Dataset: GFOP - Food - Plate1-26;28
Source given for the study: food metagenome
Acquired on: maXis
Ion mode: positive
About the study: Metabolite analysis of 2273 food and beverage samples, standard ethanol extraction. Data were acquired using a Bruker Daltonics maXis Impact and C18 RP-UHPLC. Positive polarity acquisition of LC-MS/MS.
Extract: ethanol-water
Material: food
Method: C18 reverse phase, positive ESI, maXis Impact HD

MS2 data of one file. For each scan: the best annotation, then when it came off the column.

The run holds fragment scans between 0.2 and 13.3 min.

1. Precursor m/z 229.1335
Masse 107.049 Int. 329 = C7H7O+ | Masse 121.076 Int. 201 = C7H9N2+ | Masse 122.084 Int. 999 = C7H10N2+• | Masse 123.091 Int. 337 | Masse 135.091 Int. 53 = C8H11N2+ | Masse 182.097 Int. 50 = C13H12N+ | Masse 229.134 Int. 474 = C14H17N2O+ precursor
Assignment: C14H17N2O+; most likely C14H16N2O as [M+H]+. No structure assigned. Retention 4.5 min.

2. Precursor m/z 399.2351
Masse 86.097 Int. 106 = C5H12N+ | Masse 112.086 Int. 48 | Masse 115.087 Int. 65 = C5H11N2O+ | Masse 116.071 Int. 205 = C5H10NO2+ | Masse 129.066 Int. 86 = C5H9N2O2+ | Masse 130.096 Int. 35 | Masse 156.113 Int. 30 = C7H14N3O+ | Masse 158.092 Int. 340 = C6H12N3O2+ | Masse 159.095 Int. 32 | Masse 169.133 Int. 30 | Masse 175.119 Int. 259 = C6H15N4O2+ | Masse 197.128 Int. 635 = C10H17N2O2+ | Masse 198.131 Int. 80 | Masse 225.124 Int. 50 = C11H17N2O3+ | Masse 271.177 Int. 55 = C12H23N4O3+ | Masse 357.216 Int. 33 | Masse 382.208 Int. 52 = C17H28N5O5+ | Masse 399.235 Int. 999 = C17H31N6O5+ precursor
Assignment: C17H31N6O5+; most likely C17H30N6O5 as [M+H]+. No structure assigned. Retention 0.9 min.
Ranked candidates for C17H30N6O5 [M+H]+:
  CC(C)CC(NC(=O)C1CCC(=O)N1)C(=O)NC(CCCN=C(N)N)C(=O)O (0.45)
  Pyroglutamylisoleucylarginine, CCC(C)C(NC(=O)C1CCC(=O)N1)C(=O)NC(CCCN=C(N)N)C(=O)O (0.12)
  none of these (0.43)

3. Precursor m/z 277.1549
Masse 86.098 Int. 80 | Masse 91.055 Int. 60 = C7H7+ | Masse 107.049 Int. 495 = C7H7O+ | Masse 108.054 Int. 40 | Masse 114.042 Int. 60 | Masse 119.049 Int. 158 = C8H7O+ | Masse 120.082 Int. 85 | Masse 121.065 Int. 72 = C8H9O+ | Masse 135.069 Int. 59 | Masse 136.075 Int. 999 = C8H10NO+ | Masse 137.076 Int. 80 | Masse 148.076 Int. 51 = C9H10NO+ | Masse 171.112 Int. 81 | Masse 204.138 Int. 394 = C13H18NO+ | Masse 205.142 Int. 51 | Masse 249.158 Int. 60 | Masse 275.139 Int. 44 | Masse 277.156 Int. 67 = C15H21N2O3+ precursor
Assignment: Formula C15H20N2O3, ion [M+H]+. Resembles Cyclo(Tyr-Leu) (CC(C)CC1NC(=O)C(Cc2ccc(O)cc2)NC1=O) but not peak for peak; possibly an isomer. Retention 3.5 min.

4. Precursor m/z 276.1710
Masse 84.082 Int. 163 = C5H10N+ | Masse 91.055 Int. 507 = C7H7+ | Masse 112.076 Int. 202 = C6H10NO+ | Masse 113.035 Int. 176 = C4H5N2O2+ | Masse 120.081 Int. 969 = C8H10N+ | Masse 121.084 Int. 97 | Masse 130.065 Int. 141 = C9H8N+ | Masse 146.061 Int. 87 = C9H8NO+ | Masse 147.092 Int. 162 = C9H11N2+ | Masse 168.092 Int. 78 | Masse 175.087 Int. 986 = C10H11N2O+ | Masse 186.127 Int. 444 = C13H16N+ | Masse 203.082 Int. 125 = C11H11N2O2+ | Masse 214.122 Int. 73 | Masse 231.148 Int. 422 | Masse 259.144 Int. 999 = C15H19N2O2+ | Masse 260.145 Int. 159 | Masse 276.170 Int. 139 = C15H22N3O2+ precursor
Assignment: The ion is C15H22N3O2+. Retention 0.7 min.
Ranked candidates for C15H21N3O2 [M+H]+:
  3-(4-aminobutyl)-6-benzylpiperazine-2,5-dione, NCCCCC1NC(=O)C(Cc2ccccc2)NC1=O (0.41)
  none of these (0.59)

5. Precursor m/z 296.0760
Masse 117.033 Int. 105 = C8H5O+ | Masse 120.080 Int. 86 = C8H10N+ | Masse 135.044 Int. 265 = C8H7O2+ | Masse 145.028 Int. 246 = C9H5O2+ | Masse 163.039 Int. 999 = C9H7O3+ | Masse 164.042 Int. 92 | Masse 166.088 Int. 48
Assignment: The ion is C13H14NO7+. Retention 1.4 min.

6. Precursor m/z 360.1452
Masse 123.044 Int. 189 = C7H7O2+ | Masse 128.069 Int. 54 | Masse 147.043 Int. 64 = C9H7O2+ | Masse 163.040 Int. 67 = C9H7O3+ | Masse 163.076 Int. 126 = C10H11O2+ | Masse 165.055 Int. 65 = C9H9O3+ | Masse 173.059 Int. 86 | Masse 179.072 Int. 72 | Masse 190.085 Int. 281 | Masse 191.071 Int. 867 = C11H11O3+ | Masse 192.072 Int. 77 | Masse 203.069 Int. 46 | Masse 208.098 Int. 999 = C11H14NO3+ | Masse 209.101 Int. 91 | Masse 216.124 Int. 130 | Masse 220.095 Int. 38 | Masse 325.105 Int. 56 | Masse 342.137 Int. 37
Assignment: C19H22NO6+; most likely C19H21NO6 as [M+H]+. No structure assigned. Retention 3.4 min.
Ranked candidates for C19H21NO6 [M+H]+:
  Oc1ccc(C2Oc3cc(O)c(C4CCCN4)c(O)c3CC2O)cc1O (in silico) (0.12)
  Oc1ccc(C2Oc3c(c(O)cc(O)c3C3CCCN3)CC2O)cc1O (in silico) (0.03)
  none of these (0.85)

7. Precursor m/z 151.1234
Masse 70.067 Int. 15 | Masse 95.058 Int. 30 | Masse 97.077 Int. 14 = C5H9N2+ | Masse 108.081 Int. 47 = C7H10N+ | Masse 109.076 Int. 210 = C6H9N2+ | Masse 110.084 Int. 214 | Masse 122.020 Int. 13 | Masse 123.087 Int. 28 | Masse 133.079 Int. 17 | Masse 134.096 Int. 16 = C9H12N+ | Masse 135.091 Int. 15 = C8H11N2+ | Masse 136.099 Int. 78 | Masse 137.081 Int. 21 | Masse 146.995 Int. 15 | Masse 149.109 Int. 32 | Masse 151.123 Int. 999 = C9H15N2+ precursor
Assignment: The ion is C9H15N2+. Retention 0.8 min.

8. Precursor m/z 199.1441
Masse 72.082 Int. 256 = C4H10N+ | Masse 85.042 Int. 40 | Masse 100.076 Int. 158 = C5H10NO+ | Masse 109.103 Int. 39 | Masse 113.035 Int. 155 = C4H5N2O2+ | Masse 126.128 Int. 999 = C8H16N+ | Masse 127.130 Int. 52 | Masse 154.122 Int. 77 = C9H16NO+ | Masse 156.086 Int. 46 | Masse 169.133 Int. 35 | Masse 171.149 Int. 48 = C9H19N2O+
Assignment: C10H19N2O2+; most likely C10H18N2O2 as [M+H]+. No structure assigned. Class: Carboxylic acids and derivatives. Retention 3.3 min.
Ranked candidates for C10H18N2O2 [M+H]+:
  3,6-Diisopropylpiperazine-2,5-dione, CC(C)C1NC(=O)C(C(C)C)NC1=O (0.31)
  3-propan-2-yl-6-propylpiperazine-2,5-dione, CCCC1NC(=O)C(C(C)C)NC1=O (0.05)
  none of these (0.64)

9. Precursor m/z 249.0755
Masse 115.055 Int. 153 = C9H7+ | Masse 117.034 Int. 104 = C8H5O+ | Masse 135.044 Int. 91 = C8H7O2+ | Masse 143.049 Int. 216 = C10H7O+ | Masse 145.027 Int. 144 | Masse 146.037 Int. 285 = C9H6O2+• | Masse 147.046 Int. 94 | Masse 161.059 Int. 999 = C10H9O2+ | Masse 163.039 Int. 417 = C9H7O3+ | Masse 175.076 Int. 727 = C11H11O2+ | Masse 177.055 Int. 105 = C10H9O3+ | Masse 189.054 Int. 110 = C11H9O3+ | Masse 203.071 Int. 726 = C12H11O3+ | Masse 206.058 Int. 369 = C11H10O4+• | Masse 217.052 Int. 136 | Masse 233.043 Int. 112 | Masse 234.052 Int. 638 = C12H10O5+• | Masse 249.075 Int. 773 = C13H13O5+ precursor
Assignment: C13H13O5+; most likely C13H12O5 as [M+H]+. No structure assigned. Retention 4.2 min.

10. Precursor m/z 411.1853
Masse 85.029 Int. 103 = C4H5O2+ | Masse 97.029 Int. 126 = C5H5O2+ | Masse 99.044 Int. 178 = C5H7O2+ | Masse 103.039 Int. 444 = C4H7O3+ | Masse 109.028 Int. 147 = C6H5O2+ | Masse 120.079 Int. 92 | Masse 127.039 Int. 999 = C6H7O3+ | Masse 128.040 Int. 74 | Masse 145.049 Int. 332 = C6H9O4+ | Masse 163.062 Int. 104 | Masse 172.110 Int. 52 | Masse 187.062 Int. 66 | Masse 205.070 Int. 49 = C8H13O6+ | Masse 218.104 Int. 101 | Masse 233.163 Int. 45 | Masse 271.085 Int. 59
Assignment: C17H31O11+; most likely C17H30O11 as [M+H]+. No structure assigned. Retention 3.0 min.
Ranked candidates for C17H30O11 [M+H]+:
  CC(O)CC(C)OC1OC(COC(=O)CC(C)(O)CC(=O)O)C(O)C(O)C1O (in silico) (0.13)
  none of these (0.87)

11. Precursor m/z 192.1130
Masse 91.055 Int. 249 = C7H7+ | Masse 107.051 Int. 32 | Masse 109.041 Int. 49 | Masse 110.071 Int. 184 = C5H8N3+ | Masse 123.043 Int. 101 = C5H5N3O+• | Masse 138.066 Int. 999 = C6H8N3O+
Assignment: Level 4: C10H13N3O | [M+H]+. Retention 2.3 min.

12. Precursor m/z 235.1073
Masse 91.055 Int. 117 = C7H7+ | Masse 103.055 Int. 75 = C8H7+ | Masse 105.069 Int. 36 | Masse 113.035 Int. 50 = C4H5N2O2+ | Masse 114.043 Int. 110 | Masse 115.051 Int. 31 | Masse 117.071 Int. 33 | Masse 120.081 Int. 999 = C8H10N+ | Masse 121.083 Int. 89 | Masse 144.057 Int. 49 | Masse 144.081 Int. 75 = C10H10N+ | Masse 145.080 Int. 36 | Masse 146.061 Int. 53 = C9H8NO+ | Masse 162.087 Int. 46 | Masse 207.114 Int. 40 = C11H15N2O2+
Assignment: C12H15N2O3+; most likely C12H14N2O3 as [M+H]+. No structure assigned. Class: Carboxylic acids and derivatives. Retention 1.1 min.
Ranked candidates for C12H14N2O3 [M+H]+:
  CYCLO(-PHE-SER), O=C1NC(Cc2ccccc2)C(=O)NC1CO (0.43)
  6-benzyl-3-hydroxy-3-methylpiperazine-2,5-dione, CC1(O)NC(=O)C(Cc2ccccc2)NC1=O (0.06)
  NC(CO)C1=NC(Cc2ccccc2)C(=O)O1 (in silico) (0.03)
  none of these (0.48)

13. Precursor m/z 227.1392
Masse 121.077 Int. 58 = C7H9N2+ | Masse 122.085 Int. 142 | Masse 134.084 Int. 61 | Masse 136.099 Int. 347 = C8H12N2+• | Masse 137.107 Int. 999 = C8H13N2+ | Masse 138.110 Int. 90 | Masse 139.041 Int. 56 | Masse 147.092 Int. 66 = C9H11N2+ | Masse 148.099 Int. 107 = C9H12N2+• | Masse 149.108 Int. 476 = C9H13N2+ | Masse 150.113 Int. 77 | Masse 161.107 Int. 191 = C10H13N2+ | Masse 163.122 Int. 331 = C10H15N2+ | Masse 165.104 Int. 65 | Masse 179.119 Int. 60 | Masse 191.118 Int. 212 = C11H15N2O+ | Masse 209.128 Int. 145 = C11H17N2O2+ | Masse 227.139 Int. 227 = C11H19N2O3+ precursor
Assignment: C11H19N2O3+; most likely C11H18N2O3 as [M+H]+. No structure assigned. Retention 1.9 min.

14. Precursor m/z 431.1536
Masse 99.044 Int. 31 = C5H7O2+ | Masse 103.038 Int. 32 = C4H7O3+ | Masse 127.038 Int. 70 = C4H8NaO3+ | Masse 145.054 Int. 29 | Masse 287.109 Int. 119 | Masse 289.125 Int. 40 = C11H22NaO7+ | Masse 329.123 Int. 39 = C15H21O8+ | Masse 331.131 Int. 31 | Masse 347.100 Int. 31 | Masse 369.153 Int. 306 = C16H26NaO8+ | Masse 370.155 Int. 48 | Masse 371.132 Int. 112 = C15H24NaO9+ | Masse 371.169 Int. 194 | Masse 372.135 Int. 32 | Masse 373.150 Int. 65 = C17H25O9+ | Masse 413.144 Int. 33 = C17H26NaO10+ | Masse 415.158 Int. 42 | Masse 431.154 Int. 999 = C17H28NaO11+ precursor
Assignment: C17H28NaO11+; most likely C17H28O11 as [M+Na]+. No structure assigned. Retention 3.0 min.

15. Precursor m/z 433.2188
Masse 112.088 Int. 77 = C5H10N3+ | Masse 115.087 Int. 70 = C5H11N2O+ | Masse 120.080 Int. 166 = C8H10N+ | Masse 129.065 Int. 61 = C5H9N2O2+ | Masse 166.087 Int. 181 = C9H12NO2+ | Masse 181.097 Int. 109 = C9H13N2O2+ | Masse 209.092 Int. 239 = C10H13N2O3+ | Masse 214.063 Int. 52 | Masse 223.122 Int. 53 | Masse 227.105 Int. 49 = C11H11N6+ | Masse 240.146 Int. 88 = C10H18N5O2+ | Masse 251.113 Int. 103 = C11H15N4O3+ | Masse 268.140 Int. 136 = C11H18N5O3+ | Masse 269.124 Int. 70 = C11H17N4O4+ | Masse 286.151 Int. 999 = C11H20N5O4+ | Masse 287.155 Int. 147 | Masse 305.160 Int. 110 | Masse 433.219 Int. 908 = C20H29N6O5+ precursor
Assignment: C20H29N6O5+; most likely C20H28N6O5 as [M+H]+. No structure assigned. Retention 2.9 min.
Ranked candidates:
  N=C(N)NCCCC(NC(=O)C1CCC(=O)N1)C(=O)NC(Cc1ccccc1)C(=O)O as [M+H]+ (in silico) (0.14)
  Glu-Arg-Phe, NC(N)=NCCCC(NC(=O)C(N)CCC(=O)O)C(=O)NC(Cc1ccccc1)C(=O)O as [M+H-H2O]+ (0.04)
  none of these (0.82)

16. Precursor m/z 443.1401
Masse 181.063 Int. 41 | Masse 232.056 Int. 95 | Masse 233.065 Int. 999 = C8H10N4NaO3+ | Masse 234.069 Int. 117 | Masse 251.077 Int. 120
Assignment: C16H20N8NaO6+; most likely C8H10N4O3 as [2M+Na]+. No structure assigned. Another ion of the same compound would help confirm this. Retention 1.3 min.

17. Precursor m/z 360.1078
Masse 70.067 Int. 32 | Masse 117.034 Int. 52 = C8H5O+ | Masse 123.044 Int. 38 | Masse 135.044 Int. 180 = C8H7O2+ | Masse 136.073 Int. 62 | Masse 139.039 Int. 48 = C7H7O3+ | Masse 145.030 Int. 141 = C9H5O2+ | Masse 163.039 Int. 999 = C9H7O3+ | Masse 164.041 Int. 51 | Masse 166.088 Int. 64 | Masse 193.051 Int. 37 | Masse 197.129 Int. 31 | Masse 212.087 Int. 48
Assignment: The ion is C18H18NO7+. Retention 3.5 min.

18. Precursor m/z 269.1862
Masse 121.077 Int. 218 = C7H9N2+ | Masse 122.084 Int. 302 = C7H10N2+• | Masse 123.091 Int. 300 = C7H11N2+ | Masse 135.092 Int. 297 = C8H11N2+ | Masse 148.099 Int. 328 = C9H12N2+• | Masse 178.148 Int. 125 | Masse 179.154 Int. 868 = C11H19N2+ | Masse 180.157 Int. 136 | Masse 191.155 Int. 717 = C12H19N2+ | Masse 203.156 Int. 198 | Masse 205.169 Int. 604 | Masse 207.151 Int. 173 | Masse 213.124 Int. 999 = C10H17N2O3+ | Masse 221.165 Int. 189 = C13H21N2O+ | Masse 233.164 Int. 906 | Masse 234.168 Int. 122 | Masse 251.175 Int. 264 = C14H23N2O2+ | Masse 269.186 Int. 581 = C14H25N2O3+ precursor
Assignment: C14H25N2O3+; most likely C14H24N2O3 as [M+H]+. No structure assigned. Retention 4.3 min.

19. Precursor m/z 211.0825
Masse 69.992 Int. 91 = C2NO2+ | Masse 82.054 Int. 93 | Masse 83.025 Int. 89 = C3H3N2O+ | Masse 108.056 Int. 164 = C5H6N3+ | Masse 109.064 Int. 855 = C5H7N3+• | Masse 110.071 Int. 225 = C5H8N3+ | Masse 113.033 Int. 95 | Masse 123.042 Int. 114 | Masse 124.050 Int. 139 = C5H6N3O+ | Masse 135.067 Int. 88 = C6H7N4+ | Masse 137.058 Int. 211 = C6H7N3O+• | Masse 138.066 Int. 999 = C6H8N3O+ | Masse 151.061 Int. 482 = C6H7N4O+ | Masse 155.069 Int. 90 | Masse 179.058 Int. 412 = C7H7N4O2+ | Masse 180.063 Int. 656 | Masse 181.072 Int. 266 = C7H9N4O2+ | Masse 211.082 Int. 281 = C8H11N4O3+ precursor
Assignment: C8H11N4O3+; most likely C8H10N4O3 as [M+H]+. No structure assigned. Class: Imidazopyrimidines. Retention 1.3 min.
Ranked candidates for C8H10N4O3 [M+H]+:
  COn1c(=O)c2c(ncn2C)n(C)c1=O (in silico) (0.17)
  1-methoxy-3,8-dimethyl-7H-purine-2,6-dione, COn1c(=O)c2[nH]c(C)nc2n(C)c1=O (0.04)
  6-methoxy-1,4-dimethylpyrazolo[4,5-d]pyrimidine-5,7-dione, COn1c(=O)c2c(cnn2C)n(C)c1=O (0.04)
  6-methoxy-2,4-dimethylpyrazolo[4,3-d]pyrimidine-5,7-dione, COn1c(=O)c2nn(C)cc2n(C)c1=O (0.03)
  none of these (0.72)

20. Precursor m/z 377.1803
Masse 81.035 Int. 91 = C5H5O+ | Masse 85.029 Int. 301 = C4H5O2+ | Masse 99.045 Int. 343 = C5H7O2+ | Masse 103.039 Int. 471 = C4H7O3+ | Masse 104.043 Int. 30 | Masse 109.028 Int. 259 = C6H5O2+ | Masse 120.080 Int. 92 | Masse 127.039 Int. 999 = C6H7O3+ | Masse 128.043 Int. 54 | Masse 145.050 Int. 53 = C6H9O4+ | Masse 187.060 Int. 59 = C8H11O5+ | Masse 216.123 Int. 47 | Masse 228.066 Int. 99
Assignment: The ion is C17H29O9+. Retention 3.9 min.
Ranked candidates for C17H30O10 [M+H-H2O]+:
  CCCC(C)OC1OC(COC(=O)CC(C)(O)CC(=O)O)C(O)C(O)C1O (0.11)
  none of these (0.89)

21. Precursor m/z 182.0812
Masse 67.057 Int. 44 | Masse 77.038 Int. 95 = C6H5+ | Masse 80.049 Int. 35 | Masse 93.057 Int. 86 | Masse 94.065 Int. 353 = C6H8N+ | Masse 95.049 Int. 118 = C6H7O+ | Masse 104.049 Int. 43 = C7H6N+ | Masse 105.043 Int. 210 | Masse 109.064 Int. 41 | Masse 122.058 Int. 153 | Masse 123.045 Int. 36 | Masse 124.014 Int. 42 | Masse 138.066 Int. 41 | Masse 140.070 Int. 999 = C7H10NO2+ | Masse 141.070 Int. 53 | Masse 162.089 Int. 39 | Masse 168.066 Int. 36
Assignment: C9H12NO3+; most likely C9H11NO3 as [M+H]+. No structure assigned. Retention 3.0 min.

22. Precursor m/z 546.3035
Masse 86.097 Int. 83 = C5H12N+ | Masse 112.086 Int. 56 = C5H10N3+ | Masse 120.081 Int. 60 = C8H10N+ | Masse 166.087 Int. 66 = C9H12NO2+ | Masse 218.101 Int. 53 | Masse 223.121 Int. 33 = C12H17NO3+• | Masse 240.143 Int. 112 | Masse 251.111 Int. 111 | Masse 268.141 Int. 259 = C11H18N5O3+ | Masse 269.130 Int. 43 = C16H17N2O2+ | Masse 279.171 Int. 34 = C15H23N2O3+ | Masse 286.149 Int. 110 | Masse 317.167 Int. 38 | Masse 333.128 Int. 48 | Masse 353.231 Int. 30 | Masse 399.237 Int. 249 | Masse 400.240 Int. 60 | Masse 546.304 Int. 999 = C26H40N7O6+ precursor
Assignment: C26H40N7O6+; most likely C26H39N7O6 as [M+H]+. No structure assigned. Retention 3.9 min.
Ranked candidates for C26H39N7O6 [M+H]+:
  CC(C)CC(NC(=O)C(CCCNC(=N)N)NC(=O)C1CCC(=O)N1)C(=O)NC(Cc1ccccc1)C(=O)O (in silico) (0.09)
  CCC(C)C(NC(=O)C(CCCNC(=N)N)NC(=O)C1CCC(=O)N1)C(=O)NC(Cc1ccccc1)C(=O)O (in silico) (0.08)
  none of these (0.83)

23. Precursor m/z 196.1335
Masse 94.065 Int. 351 = C6H8N+ | Masse 103.053 Int. 45 | Masse 110.072 Int. 92 | Masse 120.080 Int. 160 = C8H10N+ | Masse 121.079 Int. 56 | Masse 122.060 Int. 999 = C7H8NO+ | Masse 122.084 Int. 73 | Masse 123.064 Int. 76 | Masse 123.091 Int. 143 | Masse 135.045 Int. 76 | Masse 135.066 Int. 83 | Masse 135.091 Int. 68 | Masse 136.073 Int. 59 | Masse 136.101 Int. 74 | Masse 138.068 Int. 353 = C8H10O2+• | Masse 149.107 Int. 401 | Masse 152.071 Int. 81 = C8H10NO2+ | Masse 178.123 Int. 79 = C11H16NO+
Assignment: The ion is C11H18NO2+. Retention 3.2 min.

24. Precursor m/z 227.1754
Masse 69.071 Int. 46 = C5H9+ | Masse 72.045 Int. 40 = C3H6NO+ | Masse 86.097 Int. 708 = C5H12N+ | Masse 87.100 Int. 34 | Masse 98.097 Int. 90 = C6H12N+ | Masse 112.112 Int. 55 = C7H14N+ | Masse 113.033 Int. 67 | Masse 114.043 Int. 47 | Masse 114.091 Int. 386 = C6H12NO+ | Masse 144.081 Int. 51 | Masse 154.159 Int. 999 = C10H20N+ | Masse 155.163 Int. 75 | Masse 170.104 Int. 46 | Masse 182.082 Int. 96 | Masse 182.153 Int. 197 | Masse 184.097 Int. 42 | Masse 199.181 Int. 117 = C11H23N2O+ | Masse 227.174 Int. 134 = C12H23N2O2+ precursor
Assignment: C12H23N2O2+; most likely C12H22N2O2 as [M+H]+. No structure assigned. Class: Carboxylic acids and derivatives. Retention 4.3 min.
Ranked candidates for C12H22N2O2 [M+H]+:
  Cyclo(L-leucyl-leucyl), CC(C)CC1NC(=O)C(CC(C)C)NC1=O (0.51)
  Cyclo-(Leu-Ile), CCC(C)C1N=C(O)C(CC(C)C)N=C1O (0.04)
  none of these (0.45)

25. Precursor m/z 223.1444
Masse 81.058 Int. 48 | Masse 93.058 Int. 83 = C6H7N+• | Masse 94.065 Int. 50 = C6H8N+ | Masse 108.068 Int. 355 = C6H8N2+• | Masse 109.076 Int. 255 = C6H9N2+ | Masse 120.068 Int. 94 = C7H8N2+• | Masse 121.075 Int. 78 = C7H9N2+ | Masse 125.046 Int. 47 | Masse 133.077 Int. 93 = C8H9N2+ | Masse 134.084 Int. 60 | Masse 135.092 Int. 295 = C8H11N2+ | Masse 149.104 Int. 44 | Masse 163.123 Int. 54 = C10H15N2+ | Masse 164.131 Int. 42 | Masse 175.122 Int. 134 = C11H15N2+ | Masse 177.138 Int. 686 = C11H17N2+ | Masse 178.143 Int. 78 | Masse 223.144 Int. 999 = C12H19N2O2+ precursor
Assignment: The ion is C12H19N2O2+. Class: Carboxylic acids and derivatives. Retention 3.4 min.

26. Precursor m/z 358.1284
Masse 119.050 Int. 33 | Masse 123.045 Int. 146 = C7H7O2+ | Masse 138.056 Int. 60 = C7H8NO2+ | Masse 145.028 Int. 32 | Masse 147.043 Int. 113 | Masse 152.071 Int. 111 = C8H10NO2+ | Masse 164.075 Int. 30 | Masse 165.054 Int. 65 | Masse 194.082 Int. 91 = C10H12NO3+ | Masse 206.081 Int. 999 = C11H12NO3+ | Masse 207.027 Int. 50 | Masse 207.060 Int. 37 | Masse 207.086 Int. 96 | Masse 210.078 Int. 58 | Masse 218.082 Int. 69 = C12H12NO3+ | Masse 236.090 Int. 94
Assignment: C19H20NO6+; most likely C19H19NO6 as [M+H]+. No structure assigned. Retention 3.9 min.

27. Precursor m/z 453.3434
Masse 86.097 Int. 86 = C5H12N+ | Masse 154.160 Int. 56 = C10H20N+ | Masse 182.154 Int. 85 = C11H20NO+ | Masse 191.034 Int. 90 = C10H7O4+ | Masse 199.181 Int. 159 = C11H23N2O+ | Masse 227.175 Int. 999 = C12H23N2O2+ | Masse 228.177 Int. 115
Assignment: The ion is C24H45N4O4+. Retention 4.3 min.

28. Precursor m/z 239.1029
Masse 87.044 Int. 60 = C4H7O2+ | Masse 93.044 Int. 82 = C5H5N2+ | Masse 106.062 Int. 62 | Masse 111.055 Int. 230 = C5H7N2O+ | Masse 116.051 Int. 73 = C8H6N+ | Masse 118.065 Int. 65 = C8H8N+ | Masse 123.055 Int. 172 = C6H7N2O+ | Masse 133.076 Int. 251 = C8H9N2+ | Masse 134.060 Int. 122 = C8H8NO+ | Masse 135.057 Int. 94 | Masse 143.060 Int. 156 = C9H7N2+ | Masse 151.089 Int. 137 | Masse 161.071 Int. 397 = C9H9N2O+ | Masse 179.080 Int. 436 | Masse 197.092 Int. 999 = C9H13N2O3+ | Masse 198.095 Int. 97 | Masse 207.077 Int. 310 = C10H11N2O3+ | Masse 225.087 Int. 424 = C10H13N2O4+
Assignment: C11H15N2O4+; most likely C11H14N2O4 as [M+H]+. No structure assigned. Retention 3.0 min.
Ranked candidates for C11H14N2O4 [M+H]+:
  4-[(2-methoxycarbonyl-4-pyridinyl)amino]butanoic acid, COC(=O)c1cc(NCCCC(=O)O)ccn1 (0.27)
  none of these (0.73)

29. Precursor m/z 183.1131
Masse 80.050 Int. 145 = C5H6N+ | Masse 107.061 Int. 127 = C6H7N2+ | Masse 108.069 Int. 356 = C6H8N2+• | Masse 109.076 Int. 609 = C6H9N2+ | Masse 110.073 Int. 155 | Masse 121.077 Int. 359 = C7H9N2+ | Masse 122.060 Int. 192 = C7H8NO+ | Masse 122.083 Int. 632 | Masse 123.092 Int. 999 = C7H11N2+ | Masse 124.049 Int. 296 | Masse 132.069 Int. 332 = C8H8N2+• | Masse 135.091 Int. 285 | Masse 138.068 Int. 213 = C8H10O2+• | Masse 145.076 Int. 168 | Masse 147.093 Int. 341 = C9H11N2+ | Masse 165.102 Int. 317 = C9H13N2O+ | Masse 181.074 Int. 194 | Masse 183.113 Int. 189 = C9H15N2O2+ precursor
Assignment: C9H15N2O2+; most likely C9H14N2O2 as [M+H]+. No structure assigned. Retention 1.0 min.
